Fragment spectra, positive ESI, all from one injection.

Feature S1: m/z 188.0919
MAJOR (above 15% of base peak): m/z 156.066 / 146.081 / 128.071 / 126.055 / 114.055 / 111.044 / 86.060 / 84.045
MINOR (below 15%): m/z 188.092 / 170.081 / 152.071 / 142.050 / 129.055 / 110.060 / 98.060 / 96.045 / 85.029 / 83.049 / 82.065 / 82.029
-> Ion formula C8H14NO4+; adduct and structure open. RT 1.3 min.
Peak formulas, by exact mass: 188.092 C8H14NO4+ precursor; 170.081 C8H12NO3+; 156.066 C7H10NO3+; 146.081 C6H12NO3+; 128.071 C6H10NO2+; 126.055 C6H8NO2+; 114.055 C5H8NO2+; 111.044 C6H7O2+; 110.060 C6H8NO+; 98.060 C5H8NO+; 96.045 C5H6NO+; 86.060 C4H8NO+; 84.045 C4H6NO+; 83.049 C5H7O+; 82.065 C5H8N+

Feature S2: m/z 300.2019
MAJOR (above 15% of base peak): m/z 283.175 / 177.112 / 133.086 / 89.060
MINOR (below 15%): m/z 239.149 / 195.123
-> Hexaethylene glycol, OCCOCCOCCOCCOCCOCCO; C12H26O7, [M+NH4]+. No standard was run. Class: Organooxygen compounds. RT 1.2 min.
Peak formulas, by exact mass: 283.175 C12H27O7+; 133.086 C6H13O3+ (*CCOCCOCCO); 89.060 C4H9O2+ (*CCOCCO)
Candidates for C12H26O7 [M+NH4]+, with the chance of each: Hexaethylene glycol, OCCOCCOCCOCCOCCOCCO, p=0.95; other, p=0.05

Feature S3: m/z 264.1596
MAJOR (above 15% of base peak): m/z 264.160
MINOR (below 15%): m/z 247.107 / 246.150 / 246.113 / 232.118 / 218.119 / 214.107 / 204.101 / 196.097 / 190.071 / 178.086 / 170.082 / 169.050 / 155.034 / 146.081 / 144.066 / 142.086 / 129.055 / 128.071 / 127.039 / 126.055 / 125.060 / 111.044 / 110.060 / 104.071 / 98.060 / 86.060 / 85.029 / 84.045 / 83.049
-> Ion formula C15H22NO3+; adduct and structure open. RT 1.3 min.
Peak formulas, by exact mass: 264.160 C15H22NO3+ precursor; 246.150 C15H20NO2+; 204.101 C12H14NO2+; 196.097 C10H14NO3+; 178.086 C10H12NO2+; 170.082 C8H12NO3+; 146.081 C6H12NO3+; 144.066 C6H10NO3+; 142.086 C7H12NO2+; 129.055 C6H9O3+; 128.071 C6H10NO2+; 127.039 C6H7O3+; 126.055 C6H8NO2+; 125.060 C7H9O2+; 111.044 C6H7O2+; 110.060 C6H8NO+; 104.071 C4H10NO2+; 98.060 C5H8NO+; 86.060 C4H8NO+; 85.029 C4H5O2+; 84.045 C4H6NO+; 83.049 C5H7O+

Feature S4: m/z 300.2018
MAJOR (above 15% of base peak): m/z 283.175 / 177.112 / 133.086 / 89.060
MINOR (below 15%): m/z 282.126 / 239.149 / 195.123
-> Hexaethylene glycol, OCCOCCOCCOCCOCCOCCO; C12H26O7, [M+NH4]+. No standard was run. Class: Organooxygen compounds. RT 1.3 min.
Peak formulas, by exact mass: 283.175 C12H27O7+; 133.086 C6H13O3+ (*CCOCCOCCO); 89.060 C4H9O2+ (*CCOCCO)
Candidates for C12H26O7 [M+NH4]+, with the chance of each: Hexaethylene glycol, OCCOCCOCCOCCOCCOCCO, p=0.95; other, p=0.05

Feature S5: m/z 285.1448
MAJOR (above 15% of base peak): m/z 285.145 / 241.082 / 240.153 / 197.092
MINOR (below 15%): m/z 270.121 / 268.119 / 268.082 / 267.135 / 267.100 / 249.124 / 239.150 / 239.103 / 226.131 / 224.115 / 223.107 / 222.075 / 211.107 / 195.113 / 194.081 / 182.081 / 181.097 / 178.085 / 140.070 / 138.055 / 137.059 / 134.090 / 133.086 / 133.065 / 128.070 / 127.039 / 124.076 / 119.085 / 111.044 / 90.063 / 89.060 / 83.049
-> Likely formula C13H20N2O5 ([M+H]+, ion C13H21N2O5+). RT 1.3 min.
Peak formulas, by exact mass: 285.145 C13H21N2O5+ precursor; 270.121 C12H18N2O5+•; 268.119 C13H18NO5+; 267.135 C13H19N2O4+; 249.124 C13H17N2O3+; 241.082 C10H13N2O5+; 239.103 C11H15N2O4+; 226.131 C11H18N2O3+•; 223.107 C11H15N2O3+; 222.075 C11H12NO4+; 197.092 C9H13N2O3+; 195.113 C10H15N2O2+; 194.081 C10H12NO3+; 182.081 C9H12NO3+; 181.097 C9H13N2O2+; 140.070 C7H10NO2+; 138.055 C7H8NO2+; 137.059 C8H9O2+; 133.086 C6H13O3+; 133.065 C9H9O+; 128.070 C6H10NO2+; 127.039 C6H7O3+; 124.076 C7H10NO+; 111.044 C6H7O2+; 89.060 C4H9O2+; 83.049 C5H7O+
Candidates for C13H20N2O5 [M+H]+, with the chance of each: Palythene, CC=CNC1=C(OC)C(=NCC(=O)O)CC(O)(CO)C1, p=0.41; other, p=0.59

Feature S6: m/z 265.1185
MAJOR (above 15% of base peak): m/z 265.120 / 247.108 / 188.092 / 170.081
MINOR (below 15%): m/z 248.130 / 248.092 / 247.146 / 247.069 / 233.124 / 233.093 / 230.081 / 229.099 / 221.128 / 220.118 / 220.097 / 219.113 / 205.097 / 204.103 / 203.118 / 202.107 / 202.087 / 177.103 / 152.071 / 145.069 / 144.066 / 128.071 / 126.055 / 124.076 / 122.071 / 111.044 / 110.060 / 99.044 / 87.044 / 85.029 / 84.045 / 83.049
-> Ion formula C13H17N2O4+; adduct and structure open. RT 1.3 min.
Peak formulas, by exact mass: 265.120 C13H17N2O4+ precursor; 248.092 C13H14NO4+; 247.108 C13H15N2O3+; 233.093 C12H13N2O3+; 230.081 C13H12NO3+; 221.128 C12H17N2O2+; 220.097 C12H14NO3+; 219.113 C12H15N2O2+; 205.097 C11H13N2O2+; 204.103 C12H14NO2+; 203.118 C12H15N2O+; 188.092 C8H14NO4+; 177.103 C10H13N2O+; 170.081 C8H12NO3+; 152.071 C8H10NO2+; 144.066 C6H10NO3+; 128.071 C6H10NO2+; 126.055 C6H8NO2+; 111.044 C6H7O2+; 110.060 C6H8NO+; 87.044 C4H7O2+; 85.029 C4H5O2+; 84.045 C4H6NO+; 83.049 C5H7O+

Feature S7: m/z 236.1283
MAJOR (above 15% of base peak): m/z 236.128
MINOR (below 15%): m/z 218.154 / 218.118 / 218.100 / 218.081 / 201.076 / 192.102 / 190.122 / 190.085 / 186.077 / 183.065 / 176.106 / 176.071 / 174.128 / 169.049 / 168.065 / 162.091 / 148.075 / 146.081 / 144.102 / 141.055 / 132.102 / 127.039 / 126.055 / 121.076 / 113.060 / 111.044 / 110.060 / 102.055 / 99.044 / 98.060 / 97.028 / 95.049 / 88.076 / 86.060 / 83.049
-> Ion formula C13H18NO3+; adduct and structure open. RT 1.3 min.
Peak formulas, by exact mass: 236.128 C13H18NO3+ precursor; 218.118 C13H16NO2+; 192.102 C11H14NO2+; 190.122 C12H16NO+; 176.106 C11H14NO+; 176.071 C10H10NO2+; 174.128 C12H16N+; 168.065 C8H10NO3+; 162.091 C10H12NO+; 148.075 C9H10NO+; 146.081 C6H12NO3+; 144.102 C7H14NO2+; 141.055 C7H9O3+; 132.102 C6H14NO2+; 127.039 C6H7O3+; 126.055 C6H8NO2+; 113.060 C6H9O2+; 111.044 C6H7O2+; 110.060 C6H8NO+; 102.055 C4H8NO2+; 99.044 C5H7O2+; 98.060 C5H8NO+; 97.028 C5H5O2+; 95.049 C6H7O+; 88.076 C4H10NO+; 86.060 C4H8NO+; 83.049 C5H7O+

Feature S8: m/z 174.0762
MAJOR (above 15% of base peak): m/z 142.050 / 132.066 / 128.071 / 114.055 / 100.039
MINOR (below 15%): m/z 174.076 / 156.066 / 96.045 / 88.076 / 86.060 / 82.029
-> Likely formula C7H11NO4 ([M+H]+, ion C7H12NO4+). RT 1.2 min.
Peak formulas, by exact mass: 174.076 C7H12NO4+ precursor; 156.066 C7H10NO3+; 142.050 C6H8NO3+; 132.066 C5H10NO3+; 128.071 C6H10NO2+; 114.055 C5H8NO2+; 100.039 C4H6NO2+; 96.045 C5H6NO+; 88.076 C4H10NO+; 86.060 C4H8NO+

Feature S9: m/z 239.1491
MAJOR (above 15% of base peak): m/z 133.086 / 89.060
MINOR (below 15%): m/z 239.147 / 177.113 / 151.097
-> Ion formula C10H23O6+; adduct and structure open. May be an in-source fragment. RT 1.3 min.
Peak formulas, by exact mass: 239.147 C10H23O6+ precursor; 133.086 C6H13O3+; 89.060 C4H9O2+

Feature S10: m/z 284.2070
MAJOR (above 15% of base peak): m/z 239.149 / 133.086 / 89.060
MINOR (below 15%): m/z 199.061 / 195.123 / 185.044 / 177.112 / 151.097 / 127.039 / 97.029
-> Likely formula C12H26O6 ([M+NH4]+, ion C12H30NO6+). RT 1.2 min.
Peak formulas, by exact mass: 239.149 C10H23O6+; 195.123 C8H19O5+; 151.097 C6H15O4+; 133.086 C6H13O3+; 127.039 C6H7O3+; 89.060 C4H9O2+

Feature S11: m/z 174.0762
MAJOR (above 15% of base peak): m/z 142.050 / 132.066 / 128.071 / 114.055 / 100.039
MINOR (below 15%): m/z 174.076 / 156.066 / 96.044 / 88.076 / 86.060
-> Likely formula C7H11NO4 ([M+H]+, ion C7H12NO4+). RT 1.3 min.
Peak formulas, by exact mass: 174.076 C7H12NO4+ precursor; 156.066 C7H10NO3+; 142.050 C6H8NO3+; 132.066 C5H10NO3+; 128.071 C6H10NO2+; 114.055 C5H8NO2+; 100.039 C4H6NO2+; 96.044 C5H6NO+; 88.076 C4H10NO+; 86.060 C4H8NO+

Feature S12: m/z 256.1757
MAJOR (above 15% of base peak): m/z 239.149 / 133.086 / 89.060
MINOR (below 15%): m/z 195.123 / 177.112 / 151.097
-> pentaethylene glycol, OCCOCCOCCOCCOCCO; C10H22O6, [M+NH4]+. No standard was run. Class: Organooxygen compounds. RT 1.2 min.
Peak formulas, by exact mass: 239.149 C10H23O6+; 195.123 C8H19O5+ (*OCCOCCOCCOCCO); 177.112 C8H17O4+ (*CCOCCOCCOCCO); 151.097 C6H15O4+ (*OCCOCCOCCO); 133.086 C6H13O3+ (*CCOCCOCCO); 89.060 C4H9O2+ (*CCOCCO)
Candidates for C10H22O6 [M+NH4]+, with the chance of each: pentaethylene glycol, OCCOCCOCCOCCOCCO, p=0.91; other, p=0.09

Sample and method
Source given for the study: Ocean Environmental Samples
Acquired on: Q Exactive
Method: Q Exactive
Study: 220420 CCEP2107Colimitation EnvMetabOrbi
Tags: Ocean
Accession: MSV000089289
